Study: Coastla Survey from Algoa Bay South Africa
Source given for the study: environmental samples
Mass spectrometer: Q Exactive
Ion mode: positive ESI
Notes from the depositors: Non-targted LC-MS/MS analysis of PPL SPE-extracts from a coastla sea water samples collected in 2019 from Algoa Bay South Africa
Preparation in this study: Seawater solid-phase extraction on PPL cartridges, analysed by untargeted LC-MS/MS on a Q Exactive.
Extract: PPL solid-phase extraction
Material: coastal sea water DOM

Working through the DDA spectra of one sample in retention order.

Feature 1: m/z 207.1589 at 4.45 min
81.0706(4) "C6H9+" | 89.0600(3) | 91.0546(2) | 99.0809(5) "C6H11O+" | 105.0703(3) | 107.0858(2)
115.0756(3) | 117.0912(19) "C6H13O2+" | 119.0857(5) "C9H11+" | 131.1067(100) "C7H15O2+" | 133.1011(3) | 147.0807(3)
147.1169(3) | 149.0232(25) | 149.0957(4) | 161.0956(5) | 165.1269(2) | 179.1064(2)
189.0912(2) | 189.1274(3) | 190.0861(6) | 207.1566(3)
Best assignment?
C10H23O4+; most likely C10H22O4 as [M+H]+. No structure assigned. Class: Organooxygen compounds. Confidence 0.91.

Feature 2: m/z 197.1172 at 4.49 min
79.0548(2) "C6H7+" | 91.0547(5) "C7H7+" | 93.0704(12) "C7H9+" | 95.0496(4) "C6H7O+" | 105.0702(9) "C8H9+" | 107.0859(41) "C8H11+"
109.0651(3) "C7H9O+" | 109.1015(4) "C8H13+" | 119.0857(5) "C9H11+" | 121.0650(5) "C8H9O+" | 123.0442(2) "C7H7O2+" | 133.1012(43) "C10H13+"
135.1168(58) "C10H15+" | 137.0598(3) "C8H9O2+" | 137.0961(5) "C9H13O+" | 151.1117(6) "C10H15O+" | 161.0960(33) "C11H13O+" | 179.1066(100) "C11H15O2+"
197.1172(74) "precursor"
What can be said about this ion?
[M+H]+ of Loliolide (C11H16O3); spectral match. CC1(C)CC(O)CC2(C)OC(=O)C=C12. (Organoheterocyclic compounds > Benzofurans)

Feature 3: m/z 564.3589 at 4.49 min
86.0970(2) | 87.0447(11) "C4H7O2+" | 89.0603(100) "C4H9O2+" | 131.0705(4) "C6H11O3+" | 133.0860(66) "C6H13O3+" | 175.0965(2) "C8H15O4+"
177.1122(17) "C8H17O4+" | 184.0735(2) | 221.1383(2) "C10H21O5+" | 547.3318(6)
What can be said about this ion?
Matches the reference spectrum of dodecaethylene glycol. Formula C24H50O13, ion [M+NH4]+, structure OCCOCCOCCOCCOCCOCCOCCOCCOCCOCCOCCOCCO. Compound class: Organic oxygen compounds / Organooxygen compounds.

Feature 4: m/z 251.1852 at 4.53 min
95.0495(4) "C6H7O+" | 99.0808(5) "C6H11O+" | 105.0702(4) "C8H9+" | 107.0858(5) "C8H11+" | 117.0912(100) "C6H13O2+" | 121.1013(8) "C9H13+"
135.0806(4) | 138.0914(8) | 145.1013(5) | 147.0805(5) | 149.0963(4) | 159.1168(4)
173.0958(6) | 175.1330(12) "C9H19O3+" | 187.1122(6) | 191.1065(6) | 205.1212(7) | 206.1170(5)
233.1140(8) | 233.1545(4) | 234.1124(7) | 251.1825(25)
Annotation?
C12H27O5+; most likely C12H26O5 as [M+H]+. No structure assigned. Class: Organooxygen compounds. Confidence 0.98.

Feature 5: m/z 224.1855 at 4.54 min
93.0704(2) | 113.9638(5) | 117.0913(14) "C6H13O2+" | 131.1067(100) "C7H15O2+" | 141.9585(4) | 159.9691(3)
163.1115(4) | 164.1054(2) | 164.1158(3) | 175.1328(2) | 178.1228(3) | 189.1484(3)
206.1167(7) | 207.1590(30) "C10H23O4+"
Which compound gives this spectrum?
C10H26NO4+; most likely C10H22O4 as [M+NH4]+. No structure assigned. Class: Organooxygen compounds. Confidence 0.96.
Candidates for C10H22O4 [M+NH4]+, with the chance of each: COCC(C)OCC(C)OCC(C)O (0.08); 3-[3-(3-methoxypropoxy)propoxy]propan-1-ol, COCCCOCCCOCCCO (0.07); 1-[1-(2-methoxypropoxy)propan-2-yloxy]propan-2-ol, COC(C)COCC(C)OCC(C)O (0.07); 1-[2-(2-methoxypropoxy)propoxy]propan-2-ol, COC(C)COC(C)COCC(C)O (0.03); not listed (0.75)

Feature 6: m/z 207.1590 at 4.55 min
81.0705(3) | 91.0546(3) | 105.0701(5) "C8H9+" | 107.0858(4) | 117.0912(15) "C6H13O2+" | 119.0856(5) "C9H11+"
123.0807(3) | 131.1067(100) "C7H15O2+" | 133.1010(5) | 147.0804(5) | 147.1173(5) | 149.0234(12)
149.0965(5) | 161.0959(7) | 161.1323(3) | 163.1122(3) | 165.0908(3) | 165.1277(4)
189.0910(3) | 189.1270(5) | 190.0853(4) | 207.1567(4)
Which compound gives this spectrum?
C10H23O4+; most likely C10H22O4 as [M+H]+. No structure assigned. Class: Organooxygen compounds. Confidence 0.97.

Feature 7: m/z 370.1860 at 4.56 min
161.0962(12) "C11H13O+" | 171.1169(11) "C13H15+" | 187.1116(12) "C13H15O+" | 203.1068(12) "C13H15O2+" | 229.1219(21) "C15H17O2+" | 243.1382(24) "C16H19O2+"
245.1543(13) "C16H21O2+" | 253.1221(13) "C17H17O2+" | 261.1484(11) "C16H21O3+" | 271.1331(35) "C17H19O3+" | 275.1284(20) "C16H19O4+" | 289.1071(13) "C16H17O5+"
289.1435(52) "C17H21O4+" | 299.1280(20) "C18H19O4+" | 307.1178(18) "C16H19O6+" | 307.1547(30) "C17H23O5+" | 317.1385(69) "C18H21O5+" | 317.1749(12)
335.1124(41) | 335.1487(100) "C18H23O6+" | 353.1221(33) | 353.1596(68) "C18H25O7+"
Best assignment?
C18H28NO7+; most likely C18H24O7 as [M+NH4]+. No structure assigned. Confidence 0.97.

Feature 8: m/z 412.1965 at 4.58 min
241.1224(17) | 267.1378(19) "C18H19O2+" | 271.1327(21) "C17H19O3+" | 285.1120(16) "C17H17O4+" | 285.1487(18) "C18H21O3+" | 295.1327(18) "C19H19O3+"
303.1231(19) "C17H19O5+" | 313.1067(15) "C18H17O5+" | 313.1432(44) "C19H21O4+" | 331.1172(27) | 331.1543(41) "C19H23O5+" | 341.1380(26)
349.1295(23) "C18H21O7+" | 349.1635(28) | 359.1109(25) | 359.1487(73) "C20H23O6+" | 359.1864(18) | 371.1473(18)
377.1217(41) | 377.1598(100) "C20H25O7+" | 395.1321(32) | 395.1767(58)
Annotation?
C20H30NO8+; most likely C20H26O8 as [M+NH4]+. No structure assigned. Confidence 0.98.

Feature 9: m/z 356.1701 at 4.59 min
87.0445(10) "C4H7O2+" | 101.0602(14) "C5H9O2+" | 114.0915(15) | 208.1192(38) "C8H18NO5+" | 229.1228(5) "C15H17O2+" | 231.1378(5) "C15H19O2+"
233.1180(5) "C14H17O3+" | 250.1297(100) "C10H20NO6+" | 257.1181(8) "C16H17O3+" | 257.1518(6) | 259.1311(5) | 275.1279(17) "C16H19O4+"
285.1482(5) | 293.1376(11) | 303.1226(16) "C17H19O5+" | 303.1592(16) | 315.1258(5) | 321.1333(29) "C17H21O6+"
321.1702(14) | 324.1666(58) | 339.1437(25) "C17H23O7+" | 339.1814(6)
Annotation?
Composition C17H26NO7+; not identified further. Confidence 0.97.

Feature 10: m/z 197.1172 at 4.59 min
79.0548(3) "C6H7+" | 81.0704(3) "C6H9+" | 91.0547(6) "C7H7+" | 93.0704(13) "C7H9+" | 95.0496(5) "C6H7O+" | 95.0860(3) "C7H11+"
105.0702(9) "C8H9+" | 107.0859(43) "C8H11+" | 109.0651(4) "C7H9O+" | 109.1014(6) "C8H13+" | 119.0857(5) "C9H11+" | 121.0650(5) "C8H9O+"
123.0443(3) "C7H7O2+" | 133.1012(42) "C10H13+" | 135.1169(58) "C10H15+" | 137.0599(4) "C8H9O2+" | 137.0961(8) "C9H13O+" | 151.0753(2) "C9H11O2+"
151.1117(8) "C10H15O+" | 161.0961(34) "C11H13O+" | 179.1066(100) "C11H15O2+" | 197.1172(73) "precursor"
What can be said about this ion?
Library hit: Loliolide; C11H16O3; [M+H]+; CC1(C)CC(O)CC2(C)OC(=O)C=C12. Class: Benzofurans.

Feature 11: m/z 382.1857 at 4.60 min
159.1166(13) "C12H15+" | 173.0962(13) "C12H13O+" | 213.1276(13) "C15H17O+" | 227.1427(14) "C16H19O+" | 255.1376(19) "C17H19O2+" | 283.1330(27) "C18H19O3+"
287.1286(19) "C17H19O4+" | 301.1071(15) "C17H17O5+" | 301.1431(48) "C18H21O4+" | 311.1272(16) | 319.1168(15) | 319.1543(28) "C18H23O5+"
329.1383(58) "C19H21O5+" | 329.1755(15) | 347.1119(26) | 347.1493(100) "C19H23O6+" | 347.1856(16) | 364.1340(16)
364.1748(17) | 365.1166(28) | 365.1607(86) "C19H25O7+" | 382.1855(43) "precursor"
Annotation?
C19H28NO7+; most likely C19H24O7 as [M+NH4]+. No structure assigned. Confidence 0.95.

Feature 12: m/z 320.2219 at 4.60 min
81.0706(2) "C6H9+" | 84.0813(1) "C5H10N+" | 93.0705(2) "C7H9+" | 95.0863(2) "C7H11+" | 105.0704(1) "C8H9+" | 107.0862(2) "C8H11+"
109.0652(1) "C7H9O+" | 109.1016(1) "C8H13+" | 110.0970(2) "C7H12N+" | 121.1015(1) "C9H13+" | 123.0803(1) "C8H11O+" | 133.1013(1) "C10H13+"
145.1019(1) "C11H13+" | 242.1912(2) "C17H24N+" | 260.2013(5) "C17H26NO+" | 261.1235(2) | 274.1457(1) | 278.2112(5) "C17H28NO2+"
302.1435(3) | 302.1761(3) | 302.2125(4) "C19H28NO2+" | 320.2225(100) "precursor"
Annotation?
C19H30NO3+; most likely C19H29NO3 as [M+H]+. No structure assigned. Confidence 0.72.
Candidates for C19H29NO3 [M+H]+, with the chance of each: CC1CC2CN3C(CCC4(C)C5(C)CCCC34OC(=O)C5)(C1)O2 (0.19); CC(=O)OC1CCC2C3CCC4CC(=O)CCN4C3CCC12C (0.03); CC(=O)OC1CC(C)CC2CC(=O)C34CCCN(CCCC213)C4 (in silico) (0.03); not listed (0.75)

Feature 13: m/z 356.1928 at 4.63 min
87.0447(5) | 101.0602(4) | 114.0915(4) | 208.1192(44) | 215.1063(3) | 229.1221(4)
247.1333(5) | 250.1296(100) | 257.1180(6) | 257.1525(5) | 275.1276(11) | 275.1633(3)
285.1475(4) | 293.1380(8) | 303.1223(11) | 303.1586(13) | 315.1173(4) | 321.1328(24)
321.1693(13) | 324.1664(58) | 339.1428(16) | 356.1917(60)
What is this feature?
No annotation.

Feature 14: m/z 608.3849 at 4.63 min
87.0446(14) "C4H7O2+" | 89.0602(100) "C4H9O2+" | 131.0701(3) | 133.0860(62) "C6H13O3+" | 175.0968(2) | 177.1123(14) "C8H17O4+"
184.0732(4) | 591.3578(6)
What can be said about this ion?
Formula C26H54O14, ion [M+NH4]+. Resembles HO-PEG13-OH (OCCOCCOCCOCCOCCOCCOCCOCCOCCOCCOCCOCCOCCO) but not peak for peak; possibly an isomer.

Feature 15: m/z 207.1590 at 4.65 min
79.0548(5) "C6H7+" | 81.0704(6) "C6H9+" | 91.0544(9) "C7H7+" | 105.0703(13) "C8H9+" | 107.0858(6) "C8H11+" | 117.0914(15) "C6H13O2+"
119.0857(13) "C9H11+" | 121.1013(7) "C9H13+" | 123.0805(7) "C8H11O+" | 131.1067(100) "C7H15O2+" | 133.1011(11) | 147.0805(15)
147.1168(13) | 149.0232(26) | 149.0959(13) | 161.0961(15) | 161.1325(8) | 165.0909(7)
189.0911(8) | 189.1268(11) | 190.0866(6) | 207.1566(8)
Identity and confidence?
C10H23O4+; most likely C10H22O4 as [M+H]+. No structure assigned. Class: Organooxygen compounds. Confidence 0.97.

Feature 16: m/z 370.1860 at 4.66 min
173.0964(13) "C12H13O+" | 201.1276(13) "C14H17O+" | 225.1267(14) | 229.1218(16) "C15H17O2+" | 243.1379(25) "C16H19O2+" | 245.1536(13) "C16H21O2+"
247.1336(14) "C15H19O3+" | 261.1114(15) | 261.1479(16) | 271.1332(33) "C17H19O3+" | 275.1274(18) "C16H19O4+" | 289.1077(15) "C16H17O5+"
289.1434(49) "C17H21O4+" | 299.1277(21) "C18H19O4+" | 307.1172(22) | 307.1543(30) "C17H23O5+" | 317.1382(64) "C18H21O5+" | 329.1375(14)
335.1119(34) | 335.1488(100) "C18H23O6+" | 353.1214(25) | 353.1594(70) "C18H25O7+"
What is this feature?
C18H28NO7+; most likely C18H24O7 as [M+NH4]+. No structure assigned. Confidence 0.97.

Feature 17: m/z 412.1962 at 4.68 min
173.0964(16) "C12H13O+" | 211.1120(15) "C15H15O+" | 241.1221(15) | 267.1384(19) "C18H19O2+" | 271.1325(17) "C17H19O3+" | 285.1122(16) "C17H17O4+"
285.1489(27) "C18H21O3+" | 299.1276(18) "C18H19O4+" | 313.1430(43) | 317.1385(16) "C18H21O5+" | 331.1173(26) | 331.1542(43) "C19H23O5+"
341.1381(31) "C20H21O5+" | 349.1271(29) | 349.1642(25) | 359.1489(88) "C20H23O6+" | 359.1855(16) | 371.1478(20)
377.1216(44) | 377.1598(100) "C20H25O7+" | 395.1312(33) | 395.1747(68)
Best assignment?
C20H30NO8+; most likely C20H26O8 as [M+NH4]+. No structure assigned. Confidence 0.96.

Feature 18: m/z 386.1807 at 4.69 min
89.0602(50) "C4H9O2+" | 117.0915(19) "C6H13O2+" | 133.0858(28) "C6H13O3+" | 195.1233(15) "C8H19O5+" | 217.1236(16) "C14H17O2+" | 241.1209(18)
243.1392(16) "C16H19O2+" | 245.1188(15) | 259.1342(24) "C16H19O3+" | 287.1295(31) | 287.1658(15) | 291.1245(18)
305.1400(54) | 315.1241(29) "C18H19O5+" | 315.1607(24) | 323.1508(30) | 333.1346(62) "C18H21O6+" | 333.1716(30)
345.1335(27) | 351.1456(100) "C18H23O7+" | 351.1818(27) | 369.1526(52)
Annotation?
C18H28NO8+; most likely C18H24O8 as [M+NH4]+. No structure assigned. Confidence 0.94.

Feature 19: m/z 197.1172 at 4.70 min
79.0548(2) "C6H7+" | 81.0704(3) "C6H9+" | 91.0547(7) "C7H7+" | 93.0703(14) "C7H9+" | 95.0495(5) "C6H7O+" | 95.0860(2) "C7H11+"
105.0702(10) "C8H9+" | 107.0858(43) "C8H11+" | 109.0650(5) "C7H9O+" | 109.1014(6) "C8H13+" | 119.0857(7) "C9H11+" | 121.0649(5) "C8H9O+"
123.0805(2) "C8H11O+" | 133.1012(43) "C10H13+" | 135.1168(56) "C10H15+" | 137.0597(4) "C8H9O2+" | 137.0960(8) "C9H13O+" | 151.0753(2) "C9H11O2+"
151.1117(7) "C10H15O+" | 161.0960(34) "C11H13O+" | 179.1066(100) "C11H15O2+" | 197.1172(73) "precursor"
Which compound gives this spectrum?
[M+H]+ of Loliolide (C11H16O3); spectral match. CC1(C)CC(O)CC2(C)OC(=O)C=C12. Class: Organoheterocyclic compounds > Benzofurans.

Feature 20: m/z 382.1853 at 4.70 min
145.1012(13) "C11H13+" | 199.1118(13) "C14H15O+" | 213.1273(17) "C15H17O+" | 239.1431(12) "C17H19O+" | 241.1223(17) "C16H17O2+" | 255.1376(18) "C17H19O2+"
259.1333(15) "C16H19O3+" | 273.1486(18) "C17H21O3+" | 283.1328(28) "C18H19O3+" | 301.1070(12) "C17H17O5+" | 301.1432(51) "C18H21O4+" | 311.1274(17)
319.1172(12) | 319.1540(36) "C18H23O5+" | 329.1380(57) | 329.1750(20) | 347.1118(24) | 347.1490(100) "C19H23O6+"
347.1851(19) | 365.1213(19) | 365.1599(89) "C19H25O7+" | 382.1865(44) "precursor"
Identity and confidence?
C19H28NO7+; most likely C19H24O7 as [M+NH4]+. No structure assigned. Confidence 0.96.

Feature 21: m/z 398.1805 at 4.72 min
229.1214(14) | 239.1068(12) "C16H15O2+" | 243.1386(13) "C16H19O2+" | 255.1378(14) "C17H19O2+" | 257.1172(19) "C16H17O3+" | 271.1335(21) "C17H19O3+"
299.1279(31) "C18H19O4+" | 299.1640(19) | 301.1435(15) "C18H21O4+" | 317.1383(48) "C18H21O5+" | 317.1750(17) | 327.1226(19) "C19H19O5+"
327.1593(15) | 335.1492(36) "C18H23O6+" | 345.1331(55) "C19H21O6+" | 345.1700(37) | 357.1295(17) | 363.1436(100) "C19H23O7+"
363.1810(34) | 381.1537(70) | 381.1935(13) | 398.1801(16) "precursor"
Annotation?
C19H28NO8+; most likely C19H24O8 as [M+NH4]+. No structure assigned. Confidence 0.96.

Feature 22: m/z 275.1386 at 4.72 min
105.0703(2) | 151.0734(3) | 154.0865(3) | 159.0801(2) | 159.1170(3) | 173.0963(3)
187.1120(4) | 212.1067(12) "C14H14NO+" | 214.0864(3) | 215.1066(3) | 228.0889(28) "C13H12N2O2+•" | 229.0976(31) "C13H13N2O2+"
229.1360(7) | 230.1174(3) | 239.1181(4) | 242.1047(41) "C14H14N2O2+•" | 257.0870(3) | 257.0920(3)
257.1284(100) "C15H17N2O2+" | 257.1510(4) | 258.1123(3) | 275.1386(59) "precursor"
Identity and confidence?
C15H19N2O3+; most likely C15H18N2O3 as [M+H]+. No structure assigned. Confidence 0.91.

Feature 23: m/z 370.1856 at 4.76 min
157.1016(12) "C12H13+" | 187.1114(12) "C13H15O+" | 189.0909(11) "C12H13O2+" | 201.1276(11) "C14H17O+" | 215.1062(15) | 229.1223(19) "C15H17O2+"
243.1374(21) | 271.1332(33) "C17H19O3+" | 273.1485(11) "C17H21O3+" | 275.1276(17) "C16H19O4+" | 289.1075(11) "C16H17O5+" | 289.1433(50) "C17H21O4+"
299.1279(19) "C18H19O4+" | 307.1173(20) "C16H19O6+" | 307.1536(30) | 317.1380(60) "C18H21O5+" | 317.1746(16) | 335.1118(32)
335.1487(100) "C18H23O6+" | 335.1846(13) | 353.1217(23) | 353.1597(62) "C18H25O7+"
Identity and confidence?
C18H28NO7+; most likely C18H24O7 as [M+NH4]+. No structure assigned. Confidence 0.98.

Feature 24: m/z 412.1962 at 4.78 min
225.1272(17) "C16H17O+" | 241.1223(13) | 271.1331(18) "C17H19O3+" | 285.1489(14) "C18H21O3+" | 295.1327(16) "C19H19O3+" | 303.1236(13) "C17H19O5+"
303.1594(14) "C18H23O4+" | 313.1441(33) "C19H21O4+" | 317.1382(21) "C18H21O5+" | 331.1173(22) | 331.1543(46) "C19H23O5+" | 341.1386(21) "C20H21O5+"
349.1272(25) | 349.1652(32) "C19H25O6+" | 359.1117(19) | 359.1488(56) "C20H23O6+" | 359.1863(14) | 371.1487(24)
377.1212(38) | 377.1602(100) "C20H25O7+" | 395.1315(22) | 395.1748(53)
Identity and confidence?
C20H30NO8+; most likely C20H26O8 as [M+NH4]+. No structure assigned. Confidence 0.96.

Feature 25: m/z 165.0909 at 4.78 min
79.0547(3) | 91.0546(4) | 95.0494(2) | 95.0860(2) | 105.0702(100) "C8H9+" | 109.1017(3)
119.0857(8) "C9H11+" | 121.0649(40) "C8H9O+" | 123.0808(6) "C8H11O+" | 137.0961(7) "C9H13O+" | 147.0804(15) "C10H11O+" | 165.0908(57) "precursor"
Annotation?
Composition C10H13O2+; not identified further. Confidence 1.00.
